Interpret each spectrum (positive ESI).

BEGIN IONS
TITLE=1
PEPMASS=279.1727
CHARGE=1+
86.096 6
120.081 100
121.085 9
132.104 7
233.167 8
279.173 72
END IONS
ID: Neutral losses: CH2O2 (formic acid (or H2O + CO)) to 233.167. Characteristic ions: 120.081 phenylalanine immonium. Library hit: H-Phe-Leu-OH; C15H22N2O3; [M+H]+; CC(C)CC(NC(=O)C(N)Cc1ccccc1)C(=O)O. The isomer Phenylalanylisoleucine (CCC(C)C(NC(=O)C(N)Cc1ccccc1)C(=O)O) fits about as well. Belongs to Carboxylic acids and derivatives. RT = 153 s

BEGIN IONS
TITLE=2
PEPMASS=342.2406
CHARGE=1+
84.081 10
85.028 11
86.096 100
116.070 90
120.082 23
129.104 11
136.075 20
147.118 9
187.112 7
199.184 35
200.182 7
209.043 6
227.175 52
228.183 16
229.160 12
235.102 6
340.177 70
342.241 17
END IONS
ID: Ion C17H32N3O4+, likely [M+H]+ of C17H31N3O4; structure open. (p = 0.96). RT = 153 s

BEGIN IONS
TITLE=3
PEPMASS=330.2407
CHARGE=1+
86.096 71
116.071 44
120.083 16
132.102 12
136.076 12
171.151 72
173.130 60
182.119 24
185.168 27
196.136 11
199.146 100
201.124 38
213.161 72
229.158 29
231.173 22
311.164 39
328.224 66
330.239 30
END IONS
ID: Fragment formulas: 213.161 C11H21N2O2+, 199.146 C10H19N2O2+, 173.130 C8H17N2O2+, 171.151 C9H19N2O+, 116.071 C5H10NO2+, 86.096 C5H12N+. Ion C16H32N3O4+, likely [M+H]+ of C16H31N3O4; structure open. (p = 0.98). RT = 156 s

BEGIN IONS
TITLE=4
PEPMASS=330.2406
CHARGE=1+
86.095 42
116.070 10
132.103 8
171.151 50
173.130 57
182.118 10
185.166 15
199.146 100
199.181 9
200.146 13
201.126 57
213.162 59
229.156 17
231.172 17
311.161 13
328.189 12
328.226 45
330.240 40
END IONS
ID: Ion C16H32N3O4+, likely [M+H]+ of C16H31N3O4; structure open. (p = 0.99). RT = 156 s

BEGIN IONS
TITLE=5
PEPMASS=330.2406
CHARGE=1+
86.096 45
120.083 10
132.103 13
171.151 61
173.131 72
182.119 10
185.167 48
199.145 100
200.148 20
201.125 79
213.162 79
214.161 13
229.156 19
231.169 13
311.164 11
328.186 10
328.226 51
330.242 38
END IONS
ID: Ion C16H32N3O4+, likely [M+H]+ of C16H31N3O4; structure open. (p = 0.99). RT = 158 s

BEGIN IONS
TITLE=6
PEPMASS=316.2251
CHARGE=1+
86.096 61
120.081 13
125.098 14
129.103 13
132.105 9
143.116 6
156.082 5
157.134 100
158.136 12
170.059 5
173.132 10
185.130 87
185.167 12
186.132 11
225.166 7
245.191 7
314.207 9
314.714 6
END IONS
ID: Ion C15H30N3O4+, likely [M+H]+ of C15H29N3O4; structure open. (p = 0.95). RT = 159 s

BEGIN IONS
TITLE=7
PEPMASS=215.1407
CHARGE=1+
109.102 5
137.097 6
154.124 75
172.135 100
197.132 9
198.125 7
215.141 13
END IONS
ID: Ion C10H19N2O3+, likely [M+H]+ of C10H18N2O3; structure open. (p = 0.97). RT = 161 s.
Candidates for C10H18N2O3 [M+H]+, with the chance of each: 38% Dethiobiotin, CC1NC(=O)NC1CCCCCC(=O)O; 16% 2-[1-[(carbamoylamino)methyl]cyclohexyl]acetic acid, NC(=O)NCC1(CC(=O)O)CCCCC1; 46% other

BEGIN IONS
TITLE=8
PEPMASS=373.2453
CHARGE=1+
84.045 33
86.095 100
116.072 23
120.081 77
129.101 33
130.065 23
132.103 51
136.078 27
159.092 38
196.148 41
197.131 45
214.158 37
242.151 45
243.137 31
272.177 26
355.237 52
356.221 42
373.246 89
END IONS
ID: Ion C17H33N4O5+, likely [M+H]+ of C17H32N4O5; structure open. (p = 0.92). RT = 161 s.
Candidates for C17H32N4O5 [M+H]+, with the chance of each: 6% Gln-Leu-Leu, CC(C)CC(NC(=O)C(CC(C)C)NC(=O)C(N)CCC(N)=O)C(=O)O; 4% Gln-Ile-Leu, CCC(C)C(NC(=O)C(N)CCC(N)=O)C(=O)NC(CC(C)C)C(=O)O; 3% Gln-Leu-Ile, CCC(C)C(NC(=O)C(CC(C)C)NC(=O)C(N)CCC(N)=O)C(=O)O; 87% other

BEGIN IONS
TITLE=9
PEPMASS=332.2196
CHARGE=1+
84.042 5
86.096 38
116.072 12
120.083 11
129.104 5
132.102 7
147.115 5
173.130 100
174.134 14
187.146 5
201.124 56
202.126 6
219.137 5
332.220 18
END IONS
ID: Ion C15H30N3O5+, likely [M+H]+ of C15H29N3O5; structure open. Class: Carboxylic acids and derivatives. (p = 0.97). RT = 162 s.
Candidates for C15H29N3O5 [M+H]+, with the chance of each: 23% Ser-Leu-Leu, CC(C)CC(NC(=O)C(CC(C)C)NC(=O)C(N)CO)C(=O)O; 9% Ser-Leu-Ile, CCC(C)C(NC(=O)C(CC(C)C)NC(=O)C(N)CO)C(=O)O; 7% Ser-Ile-Leu, CCC(C)C(NC(=O)C(N)CO)C(=O)NC(CC(C)C)C(=O)O; 5% Ser-Ile-Ile, CCC(C)C(NC(=O)C(NC(=O)C(N)CO)C(C)CC)C(=O)O; 56% other

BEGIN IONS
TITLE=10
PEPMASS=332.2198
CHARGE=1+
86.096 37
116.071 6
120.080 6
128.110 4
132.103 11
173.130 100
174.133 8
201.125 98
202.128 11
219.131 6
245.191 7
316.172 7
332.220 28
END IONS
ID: Ion C15H30N3O5+, likely [M+H]+ of C15H29N3O5; structure open. Class: Carboxylic acids and derivatives. (p = 0.98). RT = 163 s.
Candidates for C15H29N3O5 [M+H]+, with the chance of each: 23% Ser-Leu-Leu, CC(C)CC(NC(=O)C(CC(C)C)NC(=O)C(N)CO)C(=O)O; 9% Ser-Leu-Ile, CCC(C)C(NC(=O)C(CC(C)C)NC(=O)C(N)CO)C(=O)O; 7% Ser-Ile-Leu, CCC(C)C(NC(=O)C(N)CO)C(=O)NC(CC(C)C)C(=O)O; 5% Ser-Ile-Ile, CCC(C)C(NC(=O)C(NC(=O)C(N)CO)C(C)CC)C(=O)O; 56% other

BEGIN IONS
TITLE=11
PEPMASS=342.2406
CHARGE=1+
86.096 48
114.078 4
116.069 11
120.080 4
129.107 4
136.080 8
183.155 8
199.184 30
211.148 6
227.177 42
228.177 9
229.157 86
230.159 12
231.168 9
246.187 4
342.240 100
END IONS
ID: [M+H]+ of C17H31N3O4: diprotin A, CCC(C)C(N)C(=O)N1CCCC1C(=O)NC(C(=O)O)C(C)CC, or an isomer much like it. Class: Carboxylic acids and derivatives. (p = 0.91). RT = 163 s.
Candidates for C17H31N3O4 [M+H]+, with the chance of each: 32% diprotin A, CCC(C)C(N)C(=O)N1CCCC1C(=O)NC(C(=O)O)C(C)CC; 6% Leu-Pro-Ile, CCC(C)C(NC(=O)C1CCCN1C(=O)C(N)CC(C)C)C(=O)O; 4% Ile-Pro-Leu, CCC(C)C(N)C(=O)N1CCCC1C(=O)NC(CC(C)C)C(=O)O; 3% Leu-Pro-Leu, CC(C)CC(N)C(=O)N1CCCC1C(=O)NC(CC(C)C)C(=O)O; 55% other

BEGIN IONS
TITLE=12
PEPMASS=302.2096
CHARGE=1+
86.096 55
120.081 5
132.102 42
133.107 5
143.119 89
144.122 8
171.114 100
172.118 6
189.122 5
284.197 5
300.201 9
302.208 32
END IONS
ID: Peaks explained: 171.114 C8H15N2O2+, 143.119 C7H15N2O+, 86.096 C5H12N+. Ion C14H28N3O4+, likely [M+H]+ of C14H27N3O4; structure open. Class: Carboxylic acids and derivatives. (p = 0.99). RT = 164 s.
Candidates for C14H27N3O4 [M+H]+, with the chance of each: 7% Gly-Leu-Ile, CCC(C)C(NC(=O)C(CC(C)C)NC(=O)CN)C(=O)O; 5% Gly-Leu-Leu, CC(C)CC(NC(=O)C(CC(C)C)NC(=O)CN)C(=O)O; 4% CC(C)CC(N)C(=O)NCC(=O)NC(CC(C)C)C(=O)O; 4% Gly-Ile-Leu, CCC(C)C(NC(=O)CN)C(=O)NC(CC(C)C)C(=O)O; 4% Gly-Ile-Ile, CCC(C)C(NC(=O)C(NC(=O)CN)C(C)CC)C(=O)O; 76% other

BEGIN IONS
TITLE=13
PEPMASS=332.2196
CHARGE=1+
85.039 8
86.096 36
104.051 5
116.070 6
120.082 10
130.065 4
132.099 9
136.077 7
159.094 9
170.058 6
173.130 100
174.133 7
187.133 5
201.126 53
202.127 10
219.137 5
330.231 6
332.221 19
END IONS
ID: Ion C15H30N3O5+, likely [M+H]+ of C15H29N3O5; structure open. Class: Carboxylic acids and derivatives. (p = 0.95). RT = 164 s.
Candidates for C15H29N3O5 [M+H]+, with the chance of each: 23% Ser-Leu-Leu, CC(C)CC(NC(=O)C(CC(C)C)NC(=O)C(N)CO)C(=O)O; 9% Ser-Leu-Ile, CCC(C)C(NC(=O)C(CC(C)C)NC(=O)C(N)CO)C(=O)O; 7% Ser-Ile-Leu, CCC(C)C(NC(=O)C(N)CO)C(=O)NC(CC(C)C)C(=O)O; 5% Ser-Ile-Ile, CCC(C)C(NC(=O)C(NC(=O)C(N)CO)C(C)CC)C(=O)O; 56% other

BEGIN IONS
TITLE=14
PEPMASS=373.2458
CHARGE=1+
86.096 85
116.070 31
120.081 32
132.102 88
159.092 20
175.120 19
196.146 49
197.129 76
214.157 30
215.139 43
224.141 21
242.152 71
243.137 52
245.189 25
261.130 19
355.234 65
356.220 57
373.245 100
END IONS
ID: Fragment formulas: 132.102 C6H14NO2+, 86.096 C5H12N+. Ion C17H33N4O5+, likely [M+H]+ of C17H32N4O5; structure open. (p = 0.96). RT = 164 s

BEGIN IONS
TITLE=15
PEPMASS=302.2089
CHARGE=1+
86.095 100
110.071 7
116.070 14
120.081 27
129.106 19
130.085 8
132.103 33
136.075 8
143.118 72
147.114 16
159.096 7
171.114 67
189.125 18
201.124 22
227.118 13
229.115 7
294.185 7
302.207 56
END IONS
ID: Peaks explained: 201.124 C9H17N2O3+, 171.114 C8H15N2O2+, 143.118 C7H15N2O+, 132.103 C6H14NO2+, 120.081 C8H10N+, 86.095 C5H12N+. Ion C14H28N3O4+, likely [M+H]+ of C14H27N3O4; structure open. (p = 0.93). RT = 167 s

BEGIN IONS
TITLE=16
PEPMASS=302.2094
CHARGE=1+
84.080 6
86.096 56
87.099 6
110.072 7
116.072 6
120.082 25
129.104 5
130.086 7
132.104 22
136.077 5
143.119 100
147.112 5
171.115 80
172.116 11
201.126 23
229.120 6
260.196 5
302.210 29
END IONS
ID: Peaks explained: 171.115 C8H15N2O2+, 143.119 C7H15N2O+, 120.082 C8H10N+, 86.096 C5H12N+. Ion C14H28N3O4+, likely [M+H]+ of C14H27N3O4; structure open. (p = 0.93). RT = 168 s.
Candidates for C14H27N3O4 [M+H]+, with the chance of each: 17% Gly-Ile-Ile, CCC(C)C(NC(=O)C(NC(=O)CN)C(C)CC)C(=O)O; 5% Gly-Leu-Ile, CCC(C)C(NC(=O)C(CC(C)C)NC(=O)CN)C(=O)O; 4% Gly-Ile-Leu, CCC(C)C(NC(=O)CN)C(=O)NC(CC(C)C)C(=O)O; 74% other

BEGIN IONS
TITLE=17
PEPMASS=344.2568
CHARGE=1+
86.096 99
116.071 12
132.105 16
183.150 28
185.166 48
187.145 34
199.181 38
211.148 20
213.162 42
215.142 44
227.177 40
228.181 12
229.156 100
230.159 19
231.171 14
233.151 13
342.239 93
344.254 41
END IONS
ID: Main product ions: 229.156 C11H21N2O3+, 86.096 C5H12N+. Ion C17H34N3O4+, likely [M+H]+ of C17H33N3O4; structure open. (p = 0.97). RT = 169 s

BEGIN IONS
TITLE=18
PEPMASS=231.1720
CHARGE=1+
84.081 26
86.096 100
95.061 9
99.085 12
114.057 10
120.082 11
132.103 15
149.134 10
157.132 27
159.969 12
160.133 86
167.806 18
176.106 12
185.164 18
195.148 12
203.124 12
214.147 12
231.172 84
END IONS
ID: Ion C11H23N2O3+, likely [M+H]+ of C11H22N2O3; structure open. Class: Carboxylic acids and derivatives. (p = 0.93). RT = 169 s

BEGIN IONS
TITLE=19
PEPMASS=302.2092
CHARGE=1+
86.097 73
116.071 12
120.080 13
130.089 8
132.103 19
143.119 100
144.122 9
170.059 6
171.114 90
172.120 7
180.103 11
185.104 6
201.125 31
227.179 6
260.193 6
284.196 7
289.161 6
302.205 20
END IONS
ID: Main product ions: 201.125 C9H17N2O3+, 171.114 C8H15N2O2+, 143.119 C7H15N2O+, 86.097 C5H12N+. Ion C14H28N3O4+, likely [M+H]+ of C14H27N3O4; structure open. (p = 0.94). RT = 171 s.
Candidates for C14H27N3O4 [M+H]+, with the chance of each: 7% Gly-Leu-Ile, CCC(C)C(NC(=O)C(CC(C)C)NC(=O)CN)C(=O)O; 5% Gly-Leu-Leu, CC(C)CC(NC(=O)C(CC(C)C)NC(=O)CN)C(=O)O; 4% CC(C)CC(N)C(=O)NCC(=O)NC(CC(C)C)C(=O)O; 4% Gly-Ile-Leu, CCC(C)C(NC(=O)CN)C(=O)NC(CC(C)C)C(=O)O; 4% Gly-Ile-Ile, CCC(C)C(NC(=O)C(NC(=O)CN)C(C)CC)C(=O)O; 76% other

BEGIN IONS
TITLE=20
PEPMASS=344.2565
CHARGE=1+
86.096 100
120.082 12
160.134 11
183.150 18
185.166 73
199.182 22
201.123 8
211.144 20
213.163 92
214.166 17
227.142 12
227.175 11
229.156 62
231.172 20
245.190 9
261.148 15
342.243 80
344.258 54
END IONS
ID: Fragment formulas: 229.156 C11H21N2O3+, 185.166 C10H21N2O+, 86.096 C5H12N+. Ion C17H34N3O4+, likely [M+H]+ of C17H33N3O4; structure open. (p = 0.97). RT = 175 s

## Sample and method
Organism or sample type: Mus musculus
Acquired on: maXis
Time: 6 months
Method: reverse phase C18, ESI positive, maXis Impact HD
Strain: C57Bl/6
Antibiotics: none
Material: feces
Health: NASH, obese, no b or t cells
Extract: ethanol-water (9:1)
Treatment: high-fat diet
Data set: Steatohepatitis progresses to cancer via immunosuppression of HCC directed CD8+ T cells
